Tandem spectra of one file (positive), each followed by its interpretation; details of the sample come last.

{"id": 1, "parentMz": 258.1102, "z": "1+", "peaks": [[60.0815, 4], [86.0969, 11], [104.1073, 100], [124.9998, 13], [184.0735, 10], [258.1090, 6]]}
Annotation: C8H21NO6P, seen as [M]+. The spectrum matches Glycero-3-phosphocholine, C[N+](C)(C)CCOP(=O)(O)OCC(O)CO (MSI level 2). Regioisomers cannot be ruled out by MS2. Belongs to Lipids and lipid-like molecules > Glycerophospholipids. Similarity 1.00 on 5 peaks. Elutes at 0.5 min.
Peak assignments: 60.0815 C3H10N+ | 86.0969 C5H12N+ | 104.1073 C5H14NO+ | 124.9998 C2H6O4P+ | 184.0735 C5H15NO4P+ | 258.1090 C8H21NO6P+ (precursor)

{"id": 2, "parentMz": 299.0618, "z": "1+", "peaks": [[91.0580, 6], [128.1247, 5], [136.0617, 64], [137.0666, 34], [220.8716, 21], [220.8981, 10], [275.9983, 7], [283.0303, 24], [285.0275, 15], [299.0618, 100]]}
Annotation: No confident match or formula. Elutes at 0.4 min.

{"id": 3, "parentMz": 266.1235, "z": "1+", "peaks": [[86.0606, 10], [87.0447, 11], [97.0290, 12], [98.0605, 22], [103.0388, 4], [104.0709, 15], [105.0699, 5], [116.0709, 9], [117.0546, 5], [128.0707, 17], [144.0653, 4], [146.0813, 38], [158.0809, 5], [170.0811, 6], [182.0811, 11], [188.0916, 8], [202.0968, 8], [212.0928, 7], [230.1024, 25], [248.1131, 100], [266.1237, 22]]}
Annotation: Level 3: related to the [M+H]+ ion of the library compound, O=CC(NCC(O)C(O)CO)C(O)C(O)C(O)CO, with -H2O (-18.0106 Da). 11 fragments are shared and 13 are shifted. That gives C10H20NO7+. The formula is firmer than the structure. Elutes at 0.4 min.
Peak assignments: 86.0606 C4H8NO+ | 87.0447 C4H7O2+ | 97.0290 C5H5O2+ | 98.0605 C5H8NO+ | 103.0388 C4H7O3+ | 104.0709 C4H10NO2+ | 116.0709 C5H10NO2+ | 117.0546 C5H9O3+ | 128.0707 C6H10NO2+ | 144.0653 C6H10NO3+ | 146.0813 C6H12NO3+ | 158.0809 C7H12NO3+ | 170.0811 C8H12NO3+ | 182.0811 C9H12NO3+ | 188.0916 C8H14NO4+ | 212.0928 C10H14NO4+ | 230.1024 C10H16NO5+ | 248.1131 C10H18NO6+ | 266.1237 C10H20NO7+ (precursor)

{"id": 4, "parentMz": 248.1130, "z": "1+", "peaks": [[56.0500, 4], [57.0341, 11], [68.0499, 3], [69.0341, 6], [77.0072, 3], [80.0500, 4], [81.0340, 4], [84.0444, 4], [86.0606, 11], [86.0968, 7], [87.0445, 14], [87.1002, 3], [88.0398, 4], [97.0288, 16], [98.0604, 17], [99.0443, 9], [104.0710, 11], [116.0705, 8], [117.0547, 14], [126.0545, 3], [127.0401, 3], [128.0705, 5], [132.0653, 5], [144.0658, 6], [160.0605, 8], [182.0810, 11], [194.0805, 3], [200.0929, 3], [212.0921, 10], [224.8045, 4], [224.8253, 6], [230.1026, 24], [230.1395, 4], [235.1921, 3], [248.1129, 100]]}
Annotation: Ion formula C10H18NO6+; adduct and structure open. (p = 1.00). Elutes at 0.5 min.
Peak assignments: 56.0500 C3H6N+ | 57.0341 C3H5O+ | 68.0499 C4H6N+ | 69.0341 C4H5O+ | 80.0500 C5H6N+ | 81.0340 C5H5O+ | 84.0444 C4H6NO+ | 86.0606 C4H8NO+ | 86.0968 C5H12N+ | 87.0445 C4H7O2+ | 88.0398 C3H6NO2+ | 97.0288 C5H5O2+ | 98.0604 C5H8NO+ | 99.0443 C5H7O2+ | 104.0710 C4H10NO2+ | 116.0705 C5H10NO2+ | 117.0547 C5H9O3+ | 126.0545 C6H8NO2+ | 127.0401 C6H7O3+ | 128.0705 C6H10NO2+ | 132.0653 C5H10NO3+ | 144.0658 C6H10NO3+ | 160.0605 C6H10NO4+ | 182.0810 C9H12NO3+ | 194.0805 C10H12NO3+ | 200.0929 C9H14NO4+ | 212.0921 C10H14NO4+ | 230.1026 C10H16NO5+ | 248.1129 C10H18NO6+ (precursor)

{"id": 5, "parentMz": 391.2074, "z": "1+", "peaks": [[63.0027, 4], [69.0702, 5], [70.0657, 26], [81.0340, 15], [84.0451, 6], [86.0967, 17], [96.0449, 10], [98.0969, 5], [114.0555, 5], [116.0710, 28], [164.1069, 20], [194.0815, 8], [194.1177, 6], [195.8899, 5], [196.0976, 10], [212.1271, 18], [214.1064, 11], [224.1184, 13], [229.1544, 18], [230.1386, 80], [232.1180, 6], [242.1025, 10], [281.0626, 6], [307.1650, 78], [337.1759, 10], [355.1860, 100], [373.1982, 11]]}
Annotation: C17H31N2O8+; most likely C17H30N2O8 as [M+H]+. No structure assigned. Likely class: Carboxylic acids and derivatives. (p = 0.96). Elutes at 0.4 min.
Chance of each structure for C17H30N2O8 [M+H]+: 15% CC(C)CC(NCC(=O)C(O)C(O)C(O)CO)C(=O)N1CCCC1C(=O)O (in silico) | 85% none of these
Peak assignments: 69.0702 C5H9+ | 70.0657 C4H8N+ | 81.0340 C5H5O+ | 84.0451 C4H6NO+ | 86.0967 C5H12N+ | 96.0449 C5H6NO+ | 98.0969 C6H12N+ | 114.0555 C5H8NO2+ | 116.0710 C5H10NO2+ | 164.1069 C10H14NO+ | 194.0815 C10H12NO3+ | 194.1177 C11H16NO2+ | 196.0976 C10H14NO3+ | 229.1544 C11H21N2O3+ | 230.1386 C11H20NO4+ | 232.1180 C10H18NO5+ | 242.1025 C11H16NO5+ | 307.1650 C16H23N2O4+ | 337.1759 C17H25N2O5+ | 355.1860 C17H27N2O6+ | 373.1982 C17H29N2O7+

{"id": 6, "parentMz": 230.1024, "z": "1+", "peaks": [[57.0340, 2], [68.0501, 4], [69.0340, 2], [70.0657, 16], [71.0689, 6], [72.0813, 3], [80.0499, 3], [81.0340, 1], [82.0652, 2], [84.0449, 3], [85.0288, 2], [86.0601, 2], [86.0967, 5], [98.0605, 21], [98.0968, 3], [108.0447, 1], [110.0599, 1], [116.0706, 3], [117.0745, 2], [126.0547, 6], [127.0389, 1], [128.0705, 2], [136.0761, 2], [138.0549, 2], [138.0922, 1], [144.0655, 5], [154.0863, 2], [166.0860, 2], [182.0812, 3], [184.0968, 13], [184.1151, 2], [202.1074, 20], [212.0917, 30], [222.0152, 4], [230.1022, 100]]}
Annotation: Ion formula C10H16NO5+; adduct and structure open. (p = 0.98). Elutes at 0.4 min.
Peak assignments: 57.0340 C3H5O+ | 68.0501 C4H6N+ | 69.0340 C4H5O+ | 70.0657 C4H8N+ | 72.0813 C4H10N+ | 80.0499 C5H6N+ | 81.0340 C5H5O+ | 82.0652 C5H8N+ | 84.0449 C4H6NO+ | 85.0288 C4H5O2+ | 86.0601 C4H8NO+ | 86.0967 C5H12N+ | 98.0605 C5H8NO+ | 98.0968 C6H12N+ | 108.0447 C6H6NO+ | 110.0599 C6H8NO+ | 116.0706 C5H10NO2+ | 126.0547 C6H8NO2+ | 127.0389 C6H7O3+ | 128.0705 C6H10NO2+ | 136.0761 C8H10NO+ | 138.0549 C7H8NO2+ | 138.0922 C8H12NO+ | 144.0655 C6H10NO3+ | 154.0863 C8H12NO2+ | 166.0860 C9H12NO2+ | 182.0812 C9H12NO3+ | 184.0968 C9H14NO3+ | 202.1074 C9H16NO4+ | 212.0917 C10H14NO4+ | 230.1022 C10H16NO5+ (precursor)

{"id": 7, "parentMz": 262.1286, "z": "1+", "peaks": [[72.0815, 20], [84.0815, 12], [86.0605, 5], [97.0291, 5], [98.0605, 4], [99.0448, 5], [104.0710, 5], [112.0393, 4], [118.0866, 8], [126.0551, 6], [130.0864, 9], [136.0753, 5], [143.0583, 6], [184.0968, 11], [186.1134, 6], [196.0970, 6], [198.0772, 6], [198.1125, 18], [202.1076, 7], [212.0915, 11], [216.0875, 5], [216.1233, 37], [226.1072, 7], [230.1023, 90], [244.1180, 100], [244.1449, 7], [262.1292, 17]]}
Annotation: Ion formula C11H20NO6+; adduct and structure open. Likely class: Carboxylic acids and derivatives. (p = 0.99). Elutes at 0.5 min.
Peak assignments: 72.0815 C4H10N+ | 84.0815 C5H10N+ | 86.0605 C4H8NO+ | 97.0291 C5H5O2+ | 98.0605 C5H8NO+ | 99.0448 C5H7O2+ | 104.0710 C4H10NO2+ | 112.0393 C5H6NO2+ | 118.0866 C5H12NO2+ | 126.0551 C6H8NO2+ | 130.0864 C6H12NO2+ | 136.0753 C8H10NO+ | 184.0968 C9H14NO3+ | 186.1134 C9H16NO3+ | 196.0970 C10H14NO3+ | 198.0772 C9H12NO4+ | 198.1125 C10H16NO3+ | 202.1076 C9H16NO4+ | 212.0915 C10H14NO4+ | 216.0875 C9H14NO5+ | 216.1233 C10H18NO4+ | 226.1072 C11H16NO4+ | 230.1023 C10H16NO5+ | 244.1180 C11H18NO5+ | 262.1292 C11H20NO6+ (precursor)

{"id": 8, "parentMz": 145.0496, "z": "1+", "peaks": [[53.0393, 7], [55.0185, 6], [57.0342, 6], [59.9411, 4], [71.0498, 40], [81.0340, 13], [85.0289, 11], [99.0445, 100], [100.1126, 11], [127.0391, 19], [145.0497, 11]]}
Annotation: Ion formula C6H9O4+; adduct and structure open. (p = 1.00). Elutes at 0.4 min.
Peak assignments: 53.0393 C4H5+ | 55.0185 C3H3O+ | 57.0342 C3H5O+ | 71.0498 C4H7O+ | 81.0340 C5H5O+ | 85.0289 C4H5O2+ | 99.0445 C5H7O2+ | 127.0391 C6H7O3+ | 145.0497 C6H9O4+ (precursor)

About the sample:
The study covers: Botrytis cinerea, Bacillus subtilis
Acquired on: Q Exactive HF
Method: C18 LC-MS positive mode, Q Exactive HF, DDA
Dataset: Botrytis-Bacillus - Interaction
Tags: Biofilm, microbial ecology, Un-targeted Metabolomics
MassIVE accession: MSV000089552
